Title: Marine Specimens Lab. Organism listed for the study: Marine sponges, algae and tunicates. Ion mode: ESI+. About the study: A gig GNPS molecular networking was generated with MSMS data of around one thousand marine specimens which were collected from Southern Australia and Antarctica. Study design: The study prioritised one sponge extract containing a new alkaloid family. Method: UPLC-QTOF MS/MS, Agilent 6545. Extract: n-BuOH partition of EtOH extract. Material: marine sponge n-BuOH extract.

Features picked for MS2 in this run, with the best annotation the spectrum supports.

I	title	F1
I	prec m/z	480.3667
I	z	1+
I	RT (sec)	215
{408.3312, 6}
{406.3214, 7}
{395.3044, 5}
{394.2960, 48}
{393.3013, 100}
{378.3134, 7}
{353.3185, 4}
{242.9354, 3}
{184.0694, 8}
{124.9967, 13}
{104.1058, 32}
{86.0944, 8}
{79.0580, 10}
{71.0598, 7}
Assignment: The ion is C26H51NNaO5+. This ion alone may not settle the call. Confidence 0.92.
Peak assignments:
- 104.1058 C5H14NO+
- 393.3013 C24H41O4+

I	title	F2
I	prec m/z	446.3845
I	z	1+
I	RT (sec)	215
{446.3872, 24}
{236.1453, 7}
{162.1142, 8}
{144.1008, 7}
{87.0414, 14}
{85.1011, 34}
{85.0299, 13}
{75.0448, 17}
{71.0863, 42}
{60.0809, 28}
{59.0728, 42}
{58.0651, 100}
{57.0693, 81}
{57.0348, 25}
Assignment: The ion is C25H52NO5+. Confidence 0.95.
Peak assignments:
- 57.0348 C3H5O+
- 57.0693 C4H9+
- 58.0651 C3H8N+
- 60.0809 C3H10N+
- 71.0863 C5H11+
- 75.0448 C3H7O2+
- 85.1011 C6H13+
- 144.1008 C7H14NO2+
- 446.3872 precursor

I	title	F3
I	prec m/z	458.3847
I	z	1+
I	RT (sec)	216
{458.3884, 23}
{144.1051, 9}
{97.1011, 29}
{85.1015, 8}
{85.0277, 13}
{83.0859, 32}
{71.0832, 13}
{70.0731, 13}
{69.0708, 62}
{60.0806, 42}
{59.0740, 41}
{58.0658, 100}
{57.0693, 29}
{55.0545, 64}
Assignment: The ion is C26H52NO5+. Confidence 0.95.
Peak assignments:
- 55.0545 C4H7+
- 57.0693 C4H9+
- 58.0658 C3H8N+
- 60.0806 C3H10N+
- 69.0708 C5H9+
- 83.0859 C6H11+
- 85.0277 C4H5O2+
- 85.1015 C6H13+
- 97.1011 C7H13+
- 458.3884 precursor

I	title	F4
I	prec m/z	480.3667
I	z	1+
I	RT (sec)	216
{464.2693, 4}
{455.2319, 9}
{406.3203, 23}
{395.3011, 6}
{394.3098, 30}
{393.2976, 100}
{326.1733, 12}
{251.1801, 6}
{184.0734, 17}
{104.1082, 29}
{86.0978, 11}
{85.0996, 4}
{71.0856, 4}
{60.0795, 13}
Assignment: The ion is C26H51NNaO5+. This ion alone may not settle the call. Confidence 0.91.
Peak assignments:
- 60.0795 C3H10N+
- 71.0856 C5H11+
- 85.0996 C6H13+
- 86.0978 C5H12N+
- 104.1082 C5H14NO+
- 251.1801 C19H23+

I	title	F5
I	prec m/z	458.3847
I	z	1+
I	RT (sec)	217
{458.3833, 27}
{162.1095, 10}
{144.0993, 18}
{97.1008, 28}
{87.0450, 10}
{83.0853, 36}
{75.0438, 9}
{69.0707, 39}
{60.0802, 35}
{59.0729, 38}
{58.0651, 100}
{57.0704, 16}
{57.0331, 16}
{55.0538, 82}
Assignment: The ion is C26H52NO5+. Confidence 0.95.
Peak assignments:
- 55.0538 C4H7+
- 57.0331 C3H5O+
- 57.0704 C4H9+
- 58.0651 C3H8N+
- 60.0802 C3H10N+
- 69.0707 C5H9+
- 75.0438 C3H7O2+
- 83.0853 C6H11+
- 87.0450 C4H7O2+
- 97.1008 C7H13+
- 458.3833 precursor

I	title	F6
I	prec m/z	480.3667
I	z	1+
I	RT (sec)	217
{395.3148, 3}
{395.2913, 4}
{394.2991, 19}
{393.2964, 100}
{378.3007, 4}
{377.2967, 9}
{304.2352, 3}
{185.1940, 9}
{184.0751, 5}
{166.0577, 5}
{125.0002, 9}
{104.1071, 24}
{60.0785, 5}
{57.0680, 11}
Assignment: The ion is C26H51NNaO5+. This ion alone may not settle the call. Confidence 0.93.
Peak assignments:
- 104.1071 C5H14NO+

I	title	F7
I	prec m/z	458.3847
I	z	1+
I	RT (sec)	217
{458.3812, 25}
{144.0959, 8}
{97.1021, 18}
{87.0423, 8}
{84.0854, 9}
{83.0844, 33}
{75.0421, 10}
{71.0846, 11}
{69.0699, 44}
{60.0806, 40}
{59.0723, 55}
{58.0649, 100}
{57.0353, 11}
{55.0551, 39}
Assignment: The ion is C26H52NO5+. Confidence 0.95.
Peak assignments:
- 55.0551 C4H7+
- 58.0649 C3H8N+
- 60.0806 C3H10N+
- 69.0699 C5H9+
- 71.0846 C5H11+
- 83.0844 C6H11+
- 97.1021 C7H13+
- 458.3812 precursor

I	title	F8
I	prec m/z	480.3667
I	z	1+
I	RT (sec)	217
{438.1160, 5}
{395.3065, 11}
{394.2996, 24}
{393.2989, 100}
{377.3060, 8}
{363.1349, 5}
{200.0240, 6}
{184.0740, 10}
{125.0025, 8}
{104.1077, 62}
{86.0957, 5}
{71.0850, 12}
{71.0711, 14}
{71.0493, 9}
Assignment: The ion is C26H51NNaO5+. This ion alone may not settle the call. Confidence 0.91.
Peak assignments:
- 71.0493 C4H7O+
- 71.0850 C5H11+
- 86.0957 C5H12N+
- 104.1077 C5H14NO+
- 377.3060 C24H41O3+

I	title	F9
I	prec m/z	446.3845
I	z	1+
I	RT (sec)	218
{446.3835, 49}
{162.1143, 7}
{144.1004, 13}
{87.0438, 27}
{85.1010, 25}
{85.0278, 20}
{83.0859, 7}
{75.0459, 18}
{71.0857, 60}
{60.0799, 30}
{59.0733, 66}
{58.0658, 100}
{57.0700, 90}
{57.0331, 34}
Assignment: The ion is C25H52NO5+. Confidence 0.95.
Peak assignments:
- 57.0331 C3H5O+
- 57.0700 C4H9+
- 58.0658 C3H8N+
- 60.0799 C3H10N+
- 71.0857 C5H11+
- 83.0859 C6H11+
- 85.0278 C4H5O2+
- 85.1010 C6H13+
- 87.0438 C4H7O2+
- 144.1004 C7H14NO2+
- 446.3835 precursor

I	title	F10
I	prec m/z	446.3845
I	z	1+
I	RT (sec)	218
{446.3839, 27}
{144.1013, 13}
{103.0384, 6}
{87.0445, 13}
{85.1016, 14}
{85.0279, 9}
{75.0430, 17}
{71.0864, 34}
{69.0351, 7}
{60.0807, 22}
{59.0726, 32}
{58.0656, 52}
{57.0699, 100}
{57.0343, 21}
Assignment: The ion is C25H52NO5+. Confidence 0.95.
Peak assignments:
- 57.0343 C3H5O+
- 57.0699 C4H9+
- 58.0656 C3H8N+
- 60.0807 C3H10N+
- 71.0864 C5H11+
- 75.0430 C3H7O2+
- 85.0279 C4H5O2+
- 85.1016 C6H13+
- 87.0445 C4H7O2+
- 103.0384 C4H7O3+
- 144.1013 C7H14NO2+
- 446.3839 precursor

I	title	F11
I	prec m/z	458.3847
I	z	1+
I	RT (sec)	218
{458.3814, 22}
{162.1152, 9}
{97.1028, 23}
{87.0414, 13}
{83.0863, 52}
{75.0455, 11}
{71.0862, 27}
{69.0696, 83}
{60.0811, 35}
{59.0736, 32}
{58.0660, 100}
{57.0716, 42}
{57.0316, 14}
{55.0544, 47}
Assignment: The ion is C26H52NO5+. Confidence 0.95.
Peak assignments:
- 55.0544 C4H7+
- 58.0660 C3H8N+
- 60.0811 C3H10N+
- 69.0696 C5H9+
- 71.0862 C5H11+
- 83.0863 C6H11+
- 458.3814 precursor

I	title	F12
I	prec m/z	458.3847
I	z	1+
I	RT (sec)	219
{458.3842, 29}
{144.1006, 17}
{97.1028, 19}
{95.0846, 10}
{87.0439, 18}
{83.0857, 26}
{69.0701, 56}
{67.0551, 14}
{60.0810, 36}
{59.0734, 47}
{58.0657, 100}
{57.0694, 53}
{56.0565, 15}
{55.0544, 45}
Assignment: The ion is C26H52NO5+. Confidence 0.95.
Peak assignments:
- 55.0544 C4H7+
- 57.0694 C4H9+
- 58.0657 C3H8N+
- 60.0810 C3H10N+
- 67.0551 C5H7+
- 69.0701 C5H9+
- 83.0857 C6H11+
- 87.0439 C4H7O2+
- 95.0846 C7H11+
- 144.1006 C7H14NO2+
- 458.3842 precursor

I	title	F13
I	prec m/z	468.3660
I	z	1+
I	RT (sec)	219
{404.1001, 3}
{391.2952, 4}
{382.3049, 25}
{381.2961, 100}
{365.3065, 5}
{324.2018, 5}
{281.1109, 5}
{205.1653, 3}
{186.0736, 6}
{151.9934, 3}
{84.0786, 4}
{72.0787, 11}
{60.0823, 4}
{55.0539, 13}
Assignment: The ion is C25H51NNaO5+. This ion alone may not settle the call. Confidence 0.93.
Peak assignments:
- 55.0539 C4H7+
- 186.0736 C6H13NNaO4+
- 365.3065 C23H41O3+

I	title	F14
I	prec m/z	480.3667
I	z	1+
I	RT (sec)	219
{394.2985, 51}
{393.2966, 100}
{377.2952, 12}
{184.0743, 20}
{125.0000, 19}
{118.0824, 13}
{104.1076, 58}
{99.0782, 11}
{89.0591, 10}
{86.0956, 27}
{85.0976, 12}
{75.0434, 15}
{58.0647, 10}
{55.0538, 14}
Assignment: The ion is C26H51NNaO5+. This ion alone may not settle the call. Confidence 0.91.
Peak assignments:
- 55.0538 C4H7+
- 58.0647 C3H8N+
- 75.0434 C3H7O2+
- 86.0956 C5H12N+
- 104.1076 C5H14NO+

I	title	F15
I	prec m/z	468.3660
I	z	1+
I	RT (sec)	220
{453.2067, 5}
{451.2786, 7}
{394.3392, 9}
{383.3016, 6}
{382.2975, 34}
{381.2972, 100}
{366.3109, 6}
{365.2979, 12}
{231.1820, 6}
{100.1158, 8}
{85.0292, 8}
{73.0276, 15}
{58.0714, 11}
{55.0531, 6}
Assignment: The ion is C25H51NNaO5+. This ion alone may not settle the call. Confidence 0.93.
Peak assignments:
- 55.0531 C4H7+
- 73.0276 C3H5O2+
- 85.0292 C4H5O2+

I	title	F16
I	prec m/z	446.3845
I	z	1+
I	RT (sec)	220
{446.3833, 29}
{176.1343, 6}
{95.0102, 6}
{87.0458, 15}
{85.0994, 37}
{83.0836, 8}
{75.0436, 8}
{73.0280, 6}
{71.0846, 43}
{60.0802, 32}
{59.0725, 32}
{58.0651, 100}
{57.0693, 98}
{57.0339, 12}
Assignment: The ion is C25H52NO5+. Confidence 0.95.
Peak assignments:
- 57.0339 C3H5O+
- 57.0693 C4H9+
- 58.0651 C3H8N+
- 60.0802 C3H10N+
- 71.0846 C5H11+
- 73.0280 C3H5O2+
- 75.0436 C3H7O2+
- 446.3833 precursor

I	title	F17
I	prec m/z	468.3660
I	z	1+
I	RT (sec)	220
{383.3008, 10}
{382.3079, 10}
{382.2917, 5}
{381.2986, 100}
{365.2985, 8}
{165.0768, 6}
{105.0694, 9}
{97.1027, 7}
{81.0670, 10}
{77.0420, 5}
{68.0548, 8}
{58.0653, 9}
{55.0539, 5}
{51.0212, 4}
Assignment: The ion is C25H51NNaO5+. This ion alone may not settle the call. Confidence 0.93.
Peak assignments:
- 55.0539 C4H7+
- 58.0653 C3H8N+
- 105.0694 C8H9+
- 165.0768 C6H13O5+

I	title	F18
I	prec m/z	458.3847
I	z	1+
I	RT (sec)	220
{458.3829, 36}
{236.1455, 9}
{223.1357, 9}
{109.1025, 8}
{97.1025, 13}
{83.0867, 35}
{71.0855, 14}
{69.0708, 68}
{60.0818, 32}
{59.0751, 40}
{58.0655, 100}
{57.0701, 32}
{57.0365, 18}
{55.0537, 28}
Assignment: The ion is C26H52NO5+. Confidence 0.95.
Peak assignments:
- 55.0537 C4H7+
- 57.0701 C4H9+
- 58.0655 C3H8N+
- 60.0818 C3H10N+
- 69.0708 C5H9+
- 71.0855 C5H11+
- 83.0867 C6H11+
- 97.1025 C7H13+
- 109.1025 C8H13+
- 458.3829 precursor

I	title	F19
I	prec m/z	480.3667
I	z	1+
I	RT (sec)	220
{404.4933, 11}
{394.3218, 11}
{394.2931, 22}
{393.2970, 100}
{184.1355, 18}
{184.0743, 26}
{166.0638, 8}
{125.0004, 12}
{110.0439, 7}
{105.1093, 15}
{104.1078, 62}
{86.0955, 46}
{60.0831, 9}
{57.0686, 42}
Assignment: The ion is C26H51NNaO5+. This ion alone may not settle the call. Confidence 0.91.
Peak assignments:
- 57.0686 C4H9+
- 86.0955 C5H12N+
- 104.1078 C5H14NO+
- 110.0439 C2H8NO4+

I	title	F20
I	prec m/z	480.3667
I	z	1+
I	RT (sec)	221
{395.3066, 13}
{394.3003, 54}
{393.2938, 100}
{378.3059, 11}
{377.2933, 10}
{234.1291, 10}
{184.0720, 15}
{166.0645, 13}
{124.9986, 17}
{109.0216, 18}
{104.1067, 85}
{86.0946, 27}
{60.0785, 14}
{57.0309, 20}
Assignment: The ion is C26H51NNaO5+. This ion alone may not settle the call. Confidence 0.92.
Peak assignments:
- 104.1067 C5H14NO+
- 393.2938 C22H42NaO4+

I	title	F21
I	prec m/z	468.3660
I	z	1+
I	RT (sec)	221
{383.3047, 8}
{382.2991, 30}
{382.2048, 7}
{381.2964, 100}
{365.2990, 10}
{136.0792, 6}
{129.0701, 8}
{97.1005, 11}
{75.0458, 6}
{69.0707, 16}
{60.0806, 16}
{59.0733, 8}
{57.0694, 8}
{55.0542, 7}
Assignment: The ion is C25H51NNaO5+. This ion alone may not settle the call. Confidence 0.93.
Peak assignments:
- 55.0542 C4H7+
- 57.0694 C4H9+
- 60.0806 C3H10N+
- 69.0707 C5H9+
- 97.1005 C7H13+
- 129.0701 C10H9+
- 365.2990 C21H42NaO3+

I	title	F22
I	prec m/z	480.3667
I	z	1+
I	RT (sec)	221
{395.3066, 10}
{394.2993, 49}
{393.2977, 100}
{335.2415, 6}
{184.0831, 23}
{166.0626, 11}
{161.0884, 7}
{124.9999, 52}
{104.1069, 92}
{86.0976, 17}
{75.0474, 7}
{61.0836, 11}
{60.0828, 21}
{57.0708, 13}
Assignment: The ion is C26H51NNaO5+. This ion alone may not settle the call. Confidence 0.92.
Peak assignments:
- 57.0708 C4H9+
- 86.0976 C5H12N+
- 104.1069 C5H14NO+

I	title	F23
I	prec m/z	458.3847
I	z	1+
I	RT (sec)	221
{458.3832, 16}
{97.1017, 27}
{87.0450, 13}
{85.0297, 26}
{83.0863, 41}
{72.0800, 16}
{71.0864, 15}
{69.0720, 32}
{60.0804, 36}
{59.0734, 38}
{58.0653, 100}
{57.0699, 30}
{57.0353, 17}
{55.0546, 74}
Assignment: The ion is C26H52NO5+. Confidence 0.95.
Peak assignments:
- 55.0546 C4H7+
- 57.0699 C4H9+
- 58.0653 C3H8N+
- 60.0804 C3H10N+
- 71.0864 C5H11+
- 72.0800 C4H10N+
- 83.0863 C6H11+
- 85.0297 C4H5O2+
- 87.0450 C4H7O2+
- 97.1017 C7H13+
- 458.3832 precursor

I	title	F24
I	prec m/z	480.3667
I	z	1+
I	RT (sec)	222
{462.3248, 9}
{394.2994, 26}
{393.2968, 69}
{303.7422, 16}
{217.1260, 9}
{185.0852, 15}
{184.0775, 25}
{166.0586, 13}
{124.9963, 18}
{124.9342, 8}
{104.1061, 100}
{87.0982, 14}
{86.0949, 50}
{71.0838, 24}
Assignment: The ion is C26H51NNaO5+. This ion alone may not settle the call. Confidence 0.91.
Peak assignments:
- 86.0949 C5H12N+
- 104.1061 C5H14NO+

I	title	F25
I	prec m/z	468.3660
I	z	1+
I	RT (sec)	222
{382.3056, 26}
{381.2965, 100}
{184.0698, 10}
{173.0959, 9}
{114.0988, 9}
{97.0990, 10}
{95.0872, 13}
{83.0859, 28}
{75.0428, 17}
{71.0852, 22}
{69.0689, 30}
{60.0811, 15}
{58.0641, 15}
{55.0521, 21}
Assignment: The ion is C25H51NNaO5+. This ion alone may not settle the call. Confidence 0.91.
Peak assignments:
- 58.0641 C3H8N+
- 60.0811 C3H10N+
- 69.0689 C5H9+
- 71.0852 C5H11+
- 75.0428 C3H7O2+
- 83.0859 C6H11+
- 173.0959 C12H13O+

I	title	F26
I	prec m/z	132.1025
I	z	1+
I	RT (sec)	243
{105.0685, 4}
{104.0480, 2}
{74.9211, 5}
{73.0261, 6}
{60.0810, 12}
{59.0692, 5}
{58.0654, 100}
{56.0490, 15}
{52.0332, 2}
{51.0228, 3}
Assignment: The ion is C6H14NO2+. Confidence 1.00.
Peak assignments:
- 56.0490 C3H6N+
- 58.0654 C3H8N+
- 60.0810 C3H10N+
Chance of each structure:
- Beta-alanine betaine, C[N+](C)(C)CCC(=O)[O-] as [M]+ 0.26
- Alanine betaine, CC(C(=O)[O-])[N+](C)(C)C as [M+H]+ 0.06
- (3-hydroxy-2-oxopropyl)-trimethylazanium, C[N+](C)(C)CC(=O)CO as [M]+ 0.06
- (2-methoxy-2-oxoethyl)-trimethylazanium, COC(=O)C[N+](C)(C)C as [M]+ 0.04
- not listed 0.58

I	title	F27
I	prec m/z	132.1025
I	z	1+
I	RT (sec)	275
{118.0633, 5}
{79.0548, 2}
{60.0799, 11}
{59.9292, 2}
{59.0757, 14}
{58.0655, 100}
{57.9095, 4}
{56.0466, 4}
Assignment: The ion is C6H14NO2+. Confidence 1.00.
Peak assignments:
- 58.0655 C3H8N+
- 60.0799 C3H10N+
Chance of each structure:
- Alanine betaine, CC(C(=O)[O-])[N+](C)(C)C as [M+H]+ 0.14
- (2-methoxy-2-oxoethyl)-trimethylazanium, COC(=O)C[N+](C)(C)C as [M]+ 0.06
- Beta-alanine betaine, C[N+](C)(C)CCC(=O)[O-] as [M+H]+ 0.05
- (3-hydroxy-2-oxopropyl)-trimethylazanium, C[N+](C)(C)CC(=O)CO as [M]+ 0.03
- not listed 0.72

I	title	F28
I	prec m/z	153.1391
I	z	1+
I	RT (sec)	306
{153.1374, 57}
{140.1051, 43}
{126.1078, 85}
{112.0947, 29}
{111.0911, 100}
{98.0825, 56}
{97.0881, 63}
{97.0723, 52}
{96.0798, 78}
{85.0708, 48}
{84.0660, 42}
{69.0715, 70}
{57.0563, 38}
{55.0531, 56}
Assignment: The ion is C9H17N2+. Confidence 0.95.
Peak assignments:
- 55.0531 C4H7+
- 96.0798 C6H10N+
- 111.0911 C6H11N2+
- 153.1374 precursor

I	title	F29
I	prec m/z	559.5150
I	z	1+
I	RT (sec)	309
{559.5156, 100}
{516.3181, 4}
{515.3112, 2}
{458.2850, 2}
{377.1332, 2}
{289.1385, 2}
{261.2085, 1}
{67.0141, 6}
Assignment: No confident match or formula.

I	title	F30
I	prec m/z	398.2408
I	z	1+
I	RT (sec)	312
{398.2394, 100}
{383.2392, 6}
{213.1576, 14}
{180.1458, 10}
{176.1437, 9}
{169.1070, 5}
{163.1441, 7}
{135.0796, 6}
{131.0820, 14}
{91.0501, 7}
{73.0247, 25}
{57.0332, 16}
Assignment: Unassigned.
